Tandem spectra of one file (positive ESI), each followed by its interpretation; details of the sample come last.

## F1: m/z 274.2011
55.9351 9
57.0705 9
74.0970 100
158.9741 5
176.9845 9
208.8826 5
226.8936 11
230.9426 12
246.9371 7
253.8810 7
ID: Ion formula C14H28NO4+; adduct and structure open. Estimated probability 0.96. Retention 63 s.
Assigned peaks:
- 57.0705: C4H9+

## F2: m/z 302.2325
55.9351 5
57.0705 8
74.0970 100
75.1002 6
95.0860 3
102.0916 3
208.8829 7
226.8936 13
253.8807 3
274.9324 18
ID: Ion formula C16H32NO4+; adduct and structure open. Estimated probability 0.96. Retention 67 s.
Assigned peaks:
- 57.0705: C4H9+
- 74.0970: C4H12N+

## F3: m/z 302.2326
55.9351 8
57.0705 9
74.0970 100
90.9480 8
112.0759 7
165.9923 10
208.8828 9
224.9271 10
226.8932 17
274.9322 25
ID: Ion formula C16H32NO4+; adduct and structure open. Estimated probability 0.96. Retention 45 s.
Assigned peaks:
- 57.0705: C4H9+
- 74.0970: C4H12N+
- 112.0759: C6H10NO+ loss of C10H22O3

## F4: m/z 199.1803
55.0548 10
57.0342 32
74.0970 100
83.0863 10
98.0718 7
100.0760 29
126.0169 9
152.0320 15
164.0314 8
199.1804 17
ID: C11H23N2O+; most likely C11H22N2O as [M+H]+. No structure assigned. Class: Organic carbonic acids and derivatives. Estimated probability 0.96. Retention 23 s.
Candidates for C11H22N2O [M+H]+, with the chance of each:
- 3-cyclohexyl-1,1-diethylurea, CCN(CC)C(=O)NC1CCCCC1 0.19
- none of these 0.81
Assigned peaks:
- 55.0548: C4H7+ loss of C7H16N2O
- 57.0342: C3H5O+ loss of C8H18N2
- 74.0970: C4H12N+ loss of C7H11NO
- 83.0863: C6H11+ loss of C5H12N2O
- 100.0760: C5H10NO+ loss of C6H13N
- 199.1804: C11H23N2O+ (precursor)

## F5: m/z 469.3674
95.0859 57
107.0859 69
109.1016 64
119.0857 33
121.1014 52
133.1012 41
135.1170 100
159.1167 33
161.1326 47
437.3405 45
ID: Ion formula C31H49O3+; adduct and structure open. Estimated probability 1.00. Retention 26 s.
Assigned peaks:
- 95.0859: C7H11+
- 107.0859: C8H11+
- 109.1016: C8H13+
- 119.0857: C9H11+
- 135.1170: C10H15+
- 161.1326: C12H17+

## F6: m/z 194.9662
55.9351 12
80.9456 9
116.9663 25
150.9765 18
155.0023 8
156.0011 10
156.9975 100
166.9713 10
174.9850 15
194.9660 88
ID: No confident match or formula. Retention 44 s.

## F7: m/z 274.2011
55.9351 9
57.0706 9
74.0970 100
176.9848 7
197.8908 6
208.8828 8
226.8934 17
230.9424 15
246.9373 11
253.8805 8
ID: Ion formula C14H28NO4+; adduct and structure open. Estimated probability 0.96. Retention 52 s.
Assigned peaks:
- 57.0706: C4H9+

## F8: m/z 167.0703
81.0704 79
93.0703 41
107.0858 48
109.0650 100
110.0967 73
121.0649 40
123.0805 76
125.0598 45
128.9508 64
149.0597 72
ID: C9H11O3+; most likely C9H10O3 as [M+H]+. No structure assigned. Estimated probability 1.00. Retention 63 s.
Candidates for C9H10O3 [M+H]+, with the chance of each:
- 3-(4-hydroxyphenyl)propionic acid, O=C(O)CCc1ccc(O)cc1 0.15
- 3-phenyllactic acid, O=C(O)C(O)Cc1ccccc1 0.05
- 2-(4-hydroxyphenyl)propionic acid, CC(C(=O)O)c1ccc(O)cc1 0.03
- O=C(O)CC(O)c1ccccc1 0.03
- none of these 0.74
Assigned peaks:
- 81.0704: C6H9+ loss of C3H2O3
- 93.0703: C7H9+ loss of C2H2O3
- 109.0650: C7H9O+ loss of C2H2O2
- 121.0649: C8H9O+ loss of CH2O2
- 125.0598: C7H9O2+ loss of C2H2O
- 149.0597: C9H9O2+ loss of H2O

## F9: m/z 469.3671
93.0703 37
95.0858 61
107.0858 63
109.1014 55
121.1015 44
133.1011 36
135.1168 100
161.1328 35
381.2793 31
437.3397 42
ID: Ion formula C31H49O3+; adduct and structure open. Estimated probability 1.00. Retention 9 s.
Assigned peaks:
- 93.0703: C7H9+
- 95.0858: C7H11+
- 107.0858: C8H11+
- 109.1014: C8H13+
- 135.1168: C10H15+
- 161.1328: C12H17+
- 381.2793: C26H37O2+ loss of C5H12O

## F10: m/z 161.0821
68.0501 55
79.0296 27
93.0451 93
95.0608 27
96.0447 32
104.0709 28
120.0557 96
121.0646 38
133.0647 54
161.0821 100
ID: Ion formula C8H9N4+; adduct and structure open. Estimated probability 0.96. Retention 20 s.
Assigned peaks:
- 68.0501: C4H6N+ loss of C4H3N3
- 79.0296: C4H3N2+ loss of C4H6N2
- 93.0451: C5H5N2+ loss of C3H4N2
- 95.0608: C5H7N2+ loss of C3H2N2
- 120.0557: C6H6N3+ loss of C2H3N
- 121.0646: C6H7N3+•
- 133.0647: C7H7N3+•
- 161.0821: C8H9N4+ (precursor)

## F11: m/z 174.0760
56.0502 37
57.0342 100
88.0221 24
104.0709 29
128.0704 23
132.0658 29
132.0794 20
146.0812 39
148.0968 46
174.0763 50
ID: Ion formula C7H12NO4+; adduct and structure open. Estimated probability 0.98. Retention 27 s.
Candidates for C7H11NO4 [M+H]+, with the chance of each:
- 2-(2-oxobutanoylamino)propanoic acid, CCC(=O)C(=O)NC(C)C(=O)O 0.12
- none of these 0.88
Assigned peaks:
- 56.0502: C3H6N+ loss of C4H6O4
- 57.0342: C3H5O+ loss of C4H7NO3
- 104.0709: C4H10NO2+ loss of C3H2O2
- 128.0704: C6H10NO2+ loss of CH2O2
- 132.0658: C5H10NO3+ loss of C2H2O
- 146.0812: C6H12NO3+ loss of CO
- 174.0763: C7H12NO4+ (precursor)

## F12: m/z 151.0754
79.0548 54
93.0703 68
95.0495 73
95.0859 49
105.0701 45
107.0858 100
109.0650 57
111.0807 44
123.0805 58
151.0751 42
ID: Ion formula C9H11O2+; adduct and structure open. Estimated probability 1.00. Retention 67 s.
Assigned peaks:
- 79.0548: C6H7+ loss of C3H4O2
- 93.0703: C7H9+ loss of C2H2O2
- 95.0495: C6H7O+ loss of C3H4O
- 95.0859: C7H11+ loss of C2O2
- 105.0701: C8H9+ loss of CH2O2
- 107.0858: C8H11+ loss of CO2
- 109.0650: C7H9O+ loss of C2H2O
- 151.0751: C9H11O2+ (precursor)

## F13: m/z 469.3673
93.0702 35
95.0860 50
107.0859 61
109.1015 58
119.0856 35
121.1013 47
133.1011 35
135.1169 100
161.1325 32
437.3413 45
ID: Ion formula C31H49O3+; adduct and structure open. Estimated probability 1.00. Retention 15 s.
Assigned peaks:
- 93.0702: C7H9+
- 95.0860: C7H11+
- 107.0859: C8H11+
- 109.1015: C8H13+
- 119.0856: C9H11+
- 135.1169: C10H15+
- 161.1325: C12H17+
- 437.3413: C30H45O2+ loss of CH4O

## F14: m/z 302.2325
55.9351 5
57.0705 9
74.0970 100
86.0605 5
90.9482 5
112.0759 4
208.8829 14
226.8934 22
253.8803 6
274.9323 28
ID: Ion formula C16H32NO4+; adduct and structure open. Estimated probability 0.96. Retention 50 s.
Assigned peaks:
- 57.0705: C4H9+
- 74.0970: C4H12N+
- 86.0605: C4H8NO+
- 112.0759: C6H10NO+ loss of C10H22O3

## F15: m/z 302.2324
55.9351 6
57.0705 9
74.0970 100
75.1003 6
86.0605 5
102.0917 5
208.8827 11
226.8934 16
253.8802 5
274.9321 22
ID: Ion formula C16H32NO4+; adduct and structure open. Estimated probability 0.96. Retention 61 s.
Assigned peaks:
- 57.0705: C4H9+
- 74.0970: C4H12N+
- 86.0605: C4H8NO+
- 102.0917: C5H12NO+

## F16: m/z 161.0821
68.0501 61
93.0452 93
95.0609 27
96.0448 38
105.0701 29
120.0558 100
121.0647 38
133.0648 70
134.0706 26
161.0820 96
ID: Ion formula C8H9N4+; adduct and structure open. Estimated probability 0.96. Retention 15 s.
Assigned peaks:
- 68.0501: C4H6N+ loss of C4H3N3
- 93.0452: C5H5N2+ loss of C3H4N2
- 95.0609: C5H7N2+ loss of C3H2N2
- 120.0558: C6H6N3+ loss of C2H3N
- 121.0647: C6H7N3+•
- 161.0820: C8H9N4+ (precursor)

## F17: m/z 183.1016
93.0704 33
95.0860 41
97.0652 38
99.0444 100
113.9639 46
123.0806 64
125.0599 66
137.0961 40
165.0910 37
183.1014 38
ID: Ion formula C10H15O3+; adduct and structure open. Estimated probability 1.00. Retention 69 s.
Assigned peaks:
- 93.0704: C7H9+ loss of C3H6O3
- 95.0860: C7H11+ loss of C3H4O3
- 97.0652: C6H9O+ loss of C4H6O2
- 99.0444: C5H7O2+ loss of C5H8O
- 125.0599: C7H9O2+ loss of C3H6O
- 137.0961: C9H13O+ loss of CH2O2
- 165.0910: C10H13O2+ loss of H2O
- 183.1014: C10H15O3+ (precursor)

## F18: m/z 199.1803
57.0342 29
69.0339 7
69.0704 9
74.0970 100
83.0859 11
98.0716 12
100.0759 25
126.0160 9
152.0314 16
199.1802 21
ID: C11H23N2O+; most likely C11H22N2O as [M+H]+. No structure assigned. Class: Organic carbonic acids and derivatives. Estimated probability 0.97. Retention 17 s.
Candidates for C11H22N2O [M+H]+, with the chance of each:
- 3-cyclohexyl-1,1-diethylurea, CCN(CC)C(=O)NC1CCCCC1 0.20
- none of these 0.80
Assigned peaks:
- 57.0342: C3H5O+ loss of C8H18N2
- 69.0339: C4H5O+ loss of C7H18N2
- 69.0704: C5H9+ loss of C6H14N2O
- 74.0970: C4H12N+ loss of C7H11NO
- 83.0859: C6H11+ loss of C5H12N2O
- 100.0759: C5H10NO+ loss of C6H13N
- 199.1802: C11H23N2O+ (precursor)

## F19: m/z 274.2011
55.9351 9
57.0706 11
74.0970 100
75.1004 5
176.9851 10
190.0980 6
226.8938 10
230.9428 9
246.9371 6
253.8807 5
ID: Ion formula C14H28NO4+; adduct and structure open. Estimated probability 0.96. Retention 68 s.
Assigned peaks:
- 57.0706: C4H9+

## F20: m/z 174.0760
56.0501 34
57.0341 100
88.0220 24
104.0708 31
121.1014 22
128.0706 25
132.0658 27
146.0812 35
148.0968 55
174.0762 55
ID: Ion formula C7H12NO4+; adduct and structure open. Estimated probability 0.98. Retention 10 s.
Candidates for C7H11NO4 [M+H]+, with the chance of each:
- 2-(2-oxobutanoylamino)propanoic acid, CCC(=O)C(=O)NC(C)C(=O)O 0.12
- none of these 0.88
Assigned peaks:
- 56.0501: C3H6N+ loss of C4H6O4
- 57.0341: C3H5O+ loss of C4H7NO3
- 104.0708: C4H10NO2+ loss of C3H2O2
- 128.0706: C6H10NO2+ loss of CH2O2
- 132.0658: C5H10NO3+ loss of C2H2O
- 146.0812: C6H12NO3+ loss of CO
- 174.0762: C7H12NO4+ (precursor)

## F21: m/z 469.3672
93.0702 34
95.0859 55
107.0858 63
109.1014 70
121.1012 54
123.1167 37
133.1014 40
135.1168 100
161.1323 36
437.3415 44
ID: Ion formula C31H49O3+; adduct and structure open. Estimated probability 1.00. Retention 3 s.
Assigned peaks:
- 93.0702: C7H9+
- 95.0859: C7H11+
- 107.0858: C8H11+
- 109.1014: C8H13+
- 123.1167: C9H15+
- 135.1168: C10H15+
- 161.1323: C12H17+
- 437.3415: C30H45O2+ loss of CH4O

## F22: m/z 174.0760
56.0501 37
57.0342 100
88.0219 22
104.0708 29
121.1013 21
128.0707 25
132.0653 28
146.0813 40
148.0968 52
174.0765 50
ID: Ion formula C7H12NO4+; adduct and structure open. Estimated probability 0.98. Retention 16 s.
Candidates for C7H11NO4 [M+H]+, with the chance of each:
- 2-(2-oxobutanoylamino)propanoic acid, CCC(=O)C(=O)NC(C)C(=O)O 0.12
- none of these 0.88
Assigned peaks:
- 56.0501: C3H6N+ loss of C4H6O4
- 57.0342: C3H5O+ loss of C4H7NO3
- 104.0708: C4H10NO2+ loss of C3H2O2
- 128.0707: C6H10NO2+ loss of CH2O2
- 132.0653: C5H10NO3+ loss of C2H2O
- 146.0813: C6H12NO3+ loss of CO
- 174.0765: C7H12NO4+ (precursor)

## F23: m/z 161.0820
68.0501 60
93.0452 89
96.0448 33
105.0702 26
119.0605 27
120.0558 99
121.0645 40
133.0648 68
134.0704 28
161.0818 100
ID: Ion formula C8H9N4+; adduct and structure open. Estimated probability 0.96. Retention 9 s.
Assigned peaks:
- 68.0501: C4H6N+ loss of C4H3N3
- 93.0452: C5H5N2+ loss of C3H4N2
- 119.0605: C7H7N2+ loss of CH2N2
- 120.0558: C6H6N3+ loss of C2H3N
- 121.0645: C6H7N3+•
- 161.0818: C8H9N4+ (precursor)

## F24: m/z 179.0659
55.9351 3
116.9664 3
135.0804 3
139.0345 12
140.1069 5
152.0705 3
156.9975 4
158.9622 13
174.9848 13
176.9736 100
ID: Unknown. Retention 33 s.

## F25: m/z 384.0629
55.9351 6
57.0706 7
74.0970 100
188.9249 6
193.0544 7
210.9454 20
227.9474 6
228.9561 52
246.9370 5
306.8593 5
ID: Unassigned. Retention 48 s.

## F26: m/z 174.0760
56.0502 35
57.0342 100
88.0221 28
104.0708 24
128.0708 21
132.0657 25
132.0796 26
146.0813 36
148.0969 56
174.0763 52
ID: Ion formula C7H12NO4+; adduct and structure open. Estimated probability 0.98. Retention 5 s.
Candidates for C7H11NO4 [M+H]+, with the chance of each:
- 2-(2-oxobutanoylamino)propanoic acid, CCC(=O)C(=O)NC(C)C(=O)O 0.12
- none of these 0.88
Assigned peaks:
- 56.0502: C3H6N+ loss of C4H6O4
- 57.0342: C3H5O+ loss of C4H7NO3
- 104.0708: C4H10NO2+ loss of C3H2O2
- 128.0708: C6H10NO2+ loss of CH2O2
- 132.0657: C5H10NO3+ loss of C2H2O
- 146.0813: C6H12NO3+ loss of CO
- 174.0763: C7H12NO4+ (precursor)

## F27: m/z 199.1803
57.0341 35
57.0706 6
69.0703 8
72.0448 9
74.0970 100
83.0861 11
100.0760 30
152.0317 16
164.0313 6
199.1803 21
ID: C11H23N2O+; most likely C11H22N2O as [M+H]+. No structure assigned. Class: Organic carbonic acids and derivatives. Estimated probability 0.97. Retention 12 s.
Candidates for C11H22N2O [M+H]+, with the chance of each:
- 3-cyclohexyl-1,1-diethylurea, CCN(CC)C(=O)NC1CCCCC1 0.20
- none of these 0.80
Assigned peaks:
- 57.0341: C3H5O+ loss of C8H18N2
- 57.0706: C4H9+ loss of C7H14N2O
- 69.0703: C5H9+ loss of C6H14N2O
- 72.0448: C3H6NO+ loss of C8H17N
- 74.0970: C4H12N+ loss of C7H11NO
- 83.0861: C6H11+ loss of C5H12N2O
- 100.0760: C5H10NO+ loss of C6H13N
- 199.1803: C11H23N2O+ (precursor)

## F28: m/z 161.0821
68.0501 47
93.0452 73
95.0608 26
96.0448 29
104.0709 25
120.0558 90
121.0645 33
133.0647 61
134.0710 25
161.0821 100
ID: Ion formula C8H9N4+; adduct and structure open. Estimated probability 0.96. Retention 26 s.
Assigned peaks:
- 68.0501: C4H6N+ loss of C4H3N3
- 93.0452: C5H5N2+ loss of C3H4N2
- 95.0608: C5H7N2+ loss of C3H2N2
- 120.0558: C6H6N3+ loss of C2H3N
- 121.0645: C6H7N3+•
- 133.0647: C7H7N3+•
- 161.0821: C8H9N4+ (precursor)

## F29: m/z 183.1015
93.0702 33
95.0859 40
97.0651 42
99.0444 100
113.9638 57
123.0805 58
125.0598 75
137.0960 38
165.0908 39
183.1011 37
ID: Ion formula C10H15O3+; adduct and structure open. Estimated probability 1.00. Retention 63 s.
Assigned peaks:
- 93.0702: C7H9+ loss of C3H6O3
- 95.0859: C7H11+ loss of C3H4O3
- 97.0651: C6H9O+ loss of C4H6O2
- 99.0444: C5H7O2+ loss of C5H8O
- 125.0598: C7H9O2+ loss of C3H6O
- 137.0960: C9H13O+ loss of CH2O2
- 165.0908: C10H13O2+ loss of H2O
- 183.1011: C10H15O3+ (precursor)

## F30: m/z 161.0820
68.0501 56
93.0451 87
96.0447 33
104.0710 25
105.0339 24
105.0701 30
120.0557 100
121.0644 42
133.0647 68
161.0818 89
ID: Ion formula C8H9N4+; adduct and structure open. Estimated probability 0.96. Retention 3 s.
Assigned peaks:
- 68.0501: C4H6N+ loss of C4H3N3
- 93.0451: C5H5N2+ loss of C3H4N2
- 120.0557: C6H6N3+ loss of C2H3N
- 121.0644: C6H7N3+•
- 133.0647: C7H7N3+•
- 161.0818: C8H9N4+ (precursor)

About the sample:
Source given for the study: environmental samples
MS platform: Q Exactive HF
Study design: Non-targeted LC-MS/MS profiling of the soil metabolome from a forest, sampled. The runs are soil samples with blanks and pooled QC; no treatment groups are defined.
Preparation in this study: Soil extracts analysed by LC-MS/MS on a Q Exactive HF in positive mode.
Material: forest soil
Setting: forest
Method: positive mode LC-MS/MS, Q Exactive HF
Data set: Tuebingen Forest Soil Meta-Metabolome
